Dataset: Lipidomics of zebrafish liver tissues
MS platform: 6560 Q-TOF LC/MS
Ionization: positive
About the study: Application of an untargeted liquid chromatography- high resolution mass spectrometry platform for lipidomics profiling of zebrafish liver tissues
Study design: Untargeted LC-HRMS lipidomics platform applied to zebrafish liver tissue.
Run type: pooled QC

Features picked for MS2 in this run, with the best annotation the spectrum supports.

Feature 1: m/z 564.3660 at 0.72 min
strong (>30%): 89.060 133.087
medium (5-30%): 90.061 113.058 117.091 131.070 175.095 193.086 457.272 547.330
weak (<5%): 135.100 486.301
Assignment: C24H50O13, seen as [M+NH4]+; assigned to dodecaethylene glycol, OCCOCCOCCOCCOCCOCCOCCOCCOCCOCCOCCOCCO. Likely class: Organooxygen compounds.
Annotated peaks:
m/z 89.060 C4H9O2+ from *CCOCCO
m/z 117.091 C6H13O2+
m/z 131.070 C6H11O3+
m/z 193.086 C11H13O3+
m/z 547.330 C24H51O13+
Ranked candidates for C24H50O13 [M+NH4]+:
dodecaethylene glycol, OCCOCCOCCOCCOCCOCCOCCOCCOCCOCCOCCOCCO 92%
something else 8%

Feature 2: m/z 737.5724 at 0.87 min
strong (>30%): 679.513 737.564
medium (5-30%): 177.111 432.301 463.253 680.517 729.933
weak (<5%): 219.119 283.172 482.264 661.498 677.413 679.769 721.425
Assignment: No confident match or formula.

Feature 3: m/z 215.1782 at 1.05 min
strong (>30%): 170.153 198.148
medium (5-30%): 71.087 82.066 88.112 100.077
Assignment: Ion C11H23N2O2+, likely [M+H]+ of C11H22N2O2; structure open. Likely class: Fatty Acyls.
Annotated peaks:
m/z 82.066 C5H8N+
m/z 88.112 C5H14N+
m/z 170.153 C10H20NO+
m/z 198.148 C11H20NO2+
Ranked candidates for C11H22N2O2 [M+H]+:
N'-pentylhexanediamide, CCCCCNC(=O)CCCCC(N)=O 38%
CCC(C)CNC(=O)CCCCC(N)=O (in silico) 7%
N'-(3-methylbutyl)hexanediamide, CC(C)CCNC(=O)CCCCC(N)=O 4%
something else 51%

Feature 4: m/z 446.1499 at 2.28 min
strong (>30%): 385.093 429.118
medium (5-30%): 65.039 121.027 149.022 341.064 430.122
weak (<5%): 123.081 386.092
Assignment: Ion C22H24NO9+, likely [M+NH4]+ of C22H20O9; structure open. Likely class: Carboxylic acids and derivatives.
Annotated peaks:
m/z 65.039 C5H5+
m/z 341.064 C18H13O7+
m/z 385.093 C20H17O8+
m/z 429.118 C22H21O9+
Ranked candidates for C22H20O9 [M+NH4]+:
O=C1OCCOCCOC(=O)c2ccc(cc2)C(=O)OCCOC(=O)c2ccc1cc2 44%
O=C1OCCOCCOC(=O)c2cccc(c2)C(=O)OCCOC(=O)c2cccc1c2 25%
something else 31%

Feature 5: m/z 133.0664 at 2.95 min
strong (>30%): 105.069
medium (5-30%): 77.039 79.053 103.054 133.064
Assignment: The ion is C9H9O+.
Annotated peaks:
m/z 77.039 C6H5+
m/z 79.053 C6H7+
m/z 103.054 C8H7+
m/z 105.069 C8H9+
m/z 133.064 C9H9O+ precursor

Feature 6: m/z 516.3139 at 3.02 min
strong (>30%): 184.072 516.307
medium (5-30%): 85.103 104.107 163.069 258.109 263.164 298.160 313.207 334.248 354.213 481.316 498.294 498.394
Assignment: Fragments are those of a lysophosphatidylcholine. Mass fits LPC 18:4, C26H46NO7P, as [M+H]+. Double-bond position and branching are not determined.
Annotated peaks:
m/z 104.107 C5H14NO+
m/z 184.072 C9H12O4+•
m/z 258.109 C8H21NO6P+
m/z 263.164 C16H23O3+
m/z 498.294 C26H45NO6P+
m/z 516.307 C26H47NO7P+ precursor

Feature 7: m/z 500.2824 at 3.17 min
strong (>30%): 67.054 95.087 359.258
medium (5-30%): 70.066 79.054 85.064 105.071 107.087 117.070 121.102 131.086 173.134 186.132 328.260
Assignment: [M+H]+ of LPE 20:5, C25H42NO7P (rule-based lipid annotation). Double-bond position and branching are not determined.
Annotated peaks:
m/z 67.054 C5H7+
m/z 70.066 C4H8N+
m/z 79.054 C6H7+
m/z 85.064 C5H9O+
m/z 105.071 C8H9+
m/z 117.070 C9H9+
m/z 121.102 C9H13+
m/z 131.086 C10H11+
m/z 359.258 C23H35O3+

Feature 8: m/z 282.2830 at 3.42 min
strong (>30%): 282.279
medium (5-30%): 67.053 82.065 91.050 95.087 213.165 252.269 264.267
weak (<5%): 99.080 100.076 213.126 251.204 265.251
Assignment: The ion is C18H36NO+. Likely class: Organonitrogen compounds.
Annotated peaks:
m/z 67.053 C5H7+
m/z 82.065 C5H8N+
m/z 99.080 C6H11O+
m/z 100.076 C5H10NO+
m/z 252.269 C17H34N+
m/z 264.267 C18H34N+
m/z 265.251 C18H33O+
m/z 282.279 C18H36NO+ precursor

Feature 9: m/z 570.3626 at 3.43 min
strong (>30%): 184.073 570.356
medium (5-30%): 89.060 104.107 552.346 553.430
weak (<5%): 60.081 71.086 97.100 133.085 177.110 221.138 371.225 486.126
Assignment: LPC 22:5, C30H52NO7P, [M+H]+; lysophosphatidylcholine by its class-specific fragments.
Annotated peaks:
m/z 60.081 C3H10N+
m/z 104.107 C5H14NO+
m/z 184.073 C5H15NO4P+
m/z 552.346 C30H51NO6P+
m/z 570.356 C30H53NO7P+ precursor

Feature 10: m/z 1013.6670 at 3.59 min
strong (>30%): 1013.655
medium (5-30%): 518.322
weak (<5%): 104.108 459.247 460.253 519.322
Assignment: The ion is C48H100N2NaO14P2+. Likely class: Glycerophospholipids.
Annotated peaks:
m/z 104.108 C5H14NO+
m/z 1013.655 C48H100N2NaO14P2+ precursor

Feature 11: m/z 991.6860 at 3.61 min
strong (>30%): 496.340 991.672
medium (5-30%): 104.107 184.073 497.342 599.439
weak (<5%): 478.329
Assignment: The ion is C48H101N2O14P2+. Likely class: Glycerophospholipids.
Annotated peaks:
m/z 104.107 C5H14NO+
m/z 184.073 C5H15NO4P+
m/z 991.672 C48H101N2O14P2+ precursor

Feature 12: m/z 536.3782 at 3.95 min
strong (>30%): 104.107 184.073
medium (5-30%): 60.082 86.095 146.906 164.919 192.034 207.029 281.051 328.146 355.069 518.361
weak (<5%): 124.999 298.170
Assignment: Lipid: LPC 19:1 (C27H54NO7P, [M+H]+). The chain is known only by its carbons and double bonds.
Annotated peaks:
m/z 104.107 C5H14NO+
m/z 124.999 C2H6O4P+
m/z 184.073 C5H15NO4P+
m/z 518.361 C27H53NO6P+

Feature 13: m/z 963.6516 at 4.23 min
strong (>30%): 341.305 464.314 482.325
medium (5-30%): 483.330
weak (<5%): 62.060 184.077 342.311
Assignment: The ion is C46H97N2O14P2+. Likely class: Glycerophospholipids.
Annotated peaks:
m/z 62.060 C2H8NO+

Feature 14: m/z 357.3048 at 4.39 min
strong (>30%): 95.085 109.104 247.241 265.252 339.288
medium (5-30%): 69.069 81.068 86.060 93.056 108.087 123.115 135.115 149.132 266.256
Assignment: Lipid MG 18:1 (C21H40O4, [M+H]+); chains and positions are not fixed.
Annotated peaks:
m/z 69.069 C5H9+
m/z 95.085 C7H11+
m/z 149.132 C11H17+
m/z 247.241 C18H31+
m/z 265.252 C18H33O+
m/z 339.288 C21H39O3+

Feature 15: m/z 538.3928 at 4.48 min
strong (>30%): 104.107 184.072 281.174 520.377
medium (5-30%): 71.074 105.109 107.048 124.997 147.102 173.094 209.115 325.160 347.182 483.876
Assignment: [M+H]+ of LPC 19:0, C27H56NO7P (rule-based lipid annotation). Branching and the place of the chain on the backbone are not determined.
Annotated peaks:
m/z 104.107 C5H14NO+
m/z 147.102 C7H15O3+
m/z 184.072 C5H15NO4P+
m/z 281.174 C16H25O4+
m/z 520.377 C27H55NO6P+

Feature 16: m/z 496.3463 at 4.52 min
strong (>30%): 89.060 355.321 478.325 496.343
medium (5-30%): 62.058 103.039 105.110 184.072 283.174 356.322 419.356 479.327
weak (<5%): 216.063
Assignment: The ion is C24H51NO7P+. Likely class: Glycerophospholipids.
Annotated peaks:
m/z 103.039 C4H7O3+
m/z 184.072 C5H15NO4P+
m/z 216.063 C5H15NO6P+
m/z 355.321 C22H43O3+
m/z 496.343 C24H51NO7P+ precursor

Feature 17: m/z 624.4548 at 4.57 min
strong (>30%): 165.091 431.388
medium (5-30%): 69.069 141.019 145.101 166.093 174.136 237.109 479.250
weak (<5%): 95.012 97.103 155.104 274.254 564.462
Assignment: Ion C35H62NO8+, likely [M+NH4]+ of C35H58O8; structure open. Likely class: Prenol lipids.
Annotated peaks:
m/z 69.069 C5H9+
m/z 95.012 C5H3O2+
m/z 141.019 C6H5O4+
m/z 145.101 C11H13+
m/z 165.091 C10H13O2+
m/z 431.388 C29H51O2+
Ranked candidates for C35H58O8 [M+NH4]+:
Cc1c(C)c2c(c(C)c1OC1OC(C(=O)O)C(O)C(O)C1O)CCC(C)(CCCC(C)CCCC(C)CCCC(C)C)O2 (in silico) 21%
something else 79%

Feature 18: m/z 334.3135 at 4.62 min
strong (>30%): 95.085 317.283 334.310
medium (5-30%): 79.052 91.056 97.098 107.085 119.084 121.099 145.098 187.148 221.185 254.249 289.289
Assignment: The ion is C22H40NO+.
Annotated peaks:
m/z 95.085 C7H11+
m/z 107.085 C8H11+
m/z 254.249 C16H32NO+
m/z 289.289 C21H37+
m/z 317.283 C22H37O+
m/z 334.310 C22H40NO+ precursor

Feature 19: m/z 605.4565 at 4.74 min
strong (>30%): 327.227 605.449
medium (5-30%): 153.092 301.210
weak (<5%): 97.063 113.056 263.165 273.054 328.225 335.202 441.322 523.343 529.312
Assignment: No annotation.

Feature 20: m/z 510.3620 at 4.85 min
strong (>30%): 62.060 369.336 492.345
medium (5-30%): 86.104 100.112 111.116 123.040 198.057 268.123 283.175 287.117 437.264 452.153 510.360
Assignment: lysophosphatidylethanolamine; LPE 20:0; C25H52NO7P; [M+H]+.
Annotated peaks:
m/z 62.060 C2H8NO+
m/z 100.112 C6H14N+
m/z 111.116 C8H15+
m/z 369.336 C23H45O3+
m/z 437.264 C21H42O7P+
m/z 492.345 C25H51NO6P+
m/z 510.360 C25H53NO7P+ precursor

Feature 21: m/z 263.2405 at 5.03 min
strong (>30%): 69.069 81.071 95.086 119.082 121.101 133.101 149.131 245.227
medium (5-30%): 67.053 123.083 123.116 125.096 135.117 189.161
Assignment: The ion is C18H31O+.
Annotated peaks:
m/z 69.069 C5H9+
m/z 81.071 C6H9+
m/z 95.086 C7H11+
m/z 121.101 C9H13+
m/z 123.116 C9H15+
m/z 125.096 C8H13O+
m/z 133.101 C10H13+
m/z 135.117 C10H15+
m/z 245.227 C18H29+

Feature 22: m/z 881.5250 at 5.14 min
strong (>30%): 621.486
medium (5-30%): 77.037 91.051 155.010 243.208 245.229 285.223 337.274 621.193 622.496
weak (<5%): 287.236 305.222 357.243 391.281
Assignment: Lipid PI 38:7 (C47H77O13P, [M+H]+); chains and positions are not fixed.
Annotated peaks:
m/z 77.037 C6H5+
m/z 155.010 C3H8O5P+
m/z 287.236 C20H31O+
m/z 337.274 C21H37O3+
m/z 357.243 C23H33O3+

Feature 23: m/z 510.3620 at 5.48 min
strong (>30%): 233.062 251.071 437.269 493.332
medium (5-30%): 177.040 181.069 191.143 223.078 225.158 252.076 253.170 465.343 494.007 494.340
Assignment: No confident match or formula.

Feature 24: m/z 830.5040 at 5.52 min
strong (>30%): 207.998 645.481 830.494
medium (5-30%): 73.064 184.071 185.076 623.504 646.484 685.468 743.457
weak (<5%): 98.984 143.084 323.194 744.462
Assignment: Ion C44H74NNaO10P+, likely [M+Na]+ of C44H74NO10P; structure open. Likely class: Glycerophospholipids.
Annotated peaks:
m/z 73.064 C4H9O+
m/z 207.998 C3H8NNaO6P+
m/z 830.494 C44H74NNaO10P+ precursor

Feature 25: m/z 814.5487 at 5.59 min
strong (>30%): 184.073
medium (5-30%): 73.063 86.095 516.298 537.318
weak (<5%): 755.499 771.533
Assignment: Precursor ion composition C47H77NO8P+; no structure assigned.
Annotated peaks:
m/z 184.073 C5H15NO4P+
m/z 755.499 C45H72O7P+
m/z 771.533 C46H76O7P+

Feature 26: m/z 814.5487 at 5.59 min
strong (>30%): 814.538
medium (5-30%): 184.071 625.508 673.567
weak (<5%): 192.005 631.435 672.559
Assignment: Not annotated.

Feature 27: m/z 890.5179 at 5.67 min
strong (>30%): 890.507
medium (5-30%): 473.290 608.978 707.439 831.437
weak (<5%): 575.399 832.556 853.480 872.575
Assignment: Not annotated.

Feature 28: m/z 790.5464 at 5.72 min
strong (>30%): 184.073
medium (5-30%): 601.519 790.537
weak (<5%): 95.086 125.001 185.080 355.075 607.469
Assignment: The ion is C45H77NO8P+. Likely class: Glycerophospholipids.
Annotated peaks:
m/z 184.073 C5H15NO4P+
m/z 601.519 C39H69O4+
m/z 790.537 C45H77NO8P+ precursor

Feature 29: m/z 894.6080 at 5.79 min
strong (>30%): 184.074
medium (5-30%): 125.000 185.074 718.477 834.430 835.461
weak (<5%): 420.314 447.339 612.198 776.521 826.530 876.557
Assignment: Precursor ion composition C53H85NO8P+; no structure assigned.
Annotated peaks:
m/z 125.000 C2H6O4P+
m/z 184.074 C5H15NO4P+
m/z 718.477 C41H69NO7P+

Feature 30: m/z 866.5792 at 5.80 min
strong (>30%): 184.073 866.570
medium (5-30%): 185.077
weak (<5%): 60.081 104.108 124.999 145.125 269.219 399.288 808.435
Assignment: Level 4: C51H81NO8P+.
Annotated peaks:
m/z 104.108 C5H14NO+
m/z 124.999 C2H6O4P+
m/z 184.073 C5H15NO4P+
m/z 866.570 C51H81NO8P+ precursor

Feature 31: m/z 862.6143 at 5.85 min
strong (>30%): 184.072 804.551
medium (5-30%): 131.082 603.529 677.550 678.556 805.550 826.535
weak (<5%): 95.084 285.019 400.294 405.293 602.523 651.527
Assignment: No annotation.

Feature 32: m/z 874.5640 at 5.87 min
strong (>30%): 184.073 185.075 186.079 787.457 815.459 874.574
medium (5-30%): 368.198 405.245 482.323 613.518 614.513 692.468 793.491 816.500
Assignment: Not annotated.

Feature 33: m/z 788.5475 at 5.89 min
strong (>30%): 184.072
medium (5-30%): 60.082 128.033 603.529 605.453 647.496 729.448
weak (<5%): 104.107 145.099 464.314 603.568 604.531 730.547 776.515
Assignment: Ion C42H79NO10P+, likely [M+H]+ of C42H78NO10P; structure open. Likely class: Glycerophospholipids.
Annotated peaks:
m/z 60.082 C3H10N+
m/z 184.072 C5H15NO4P+
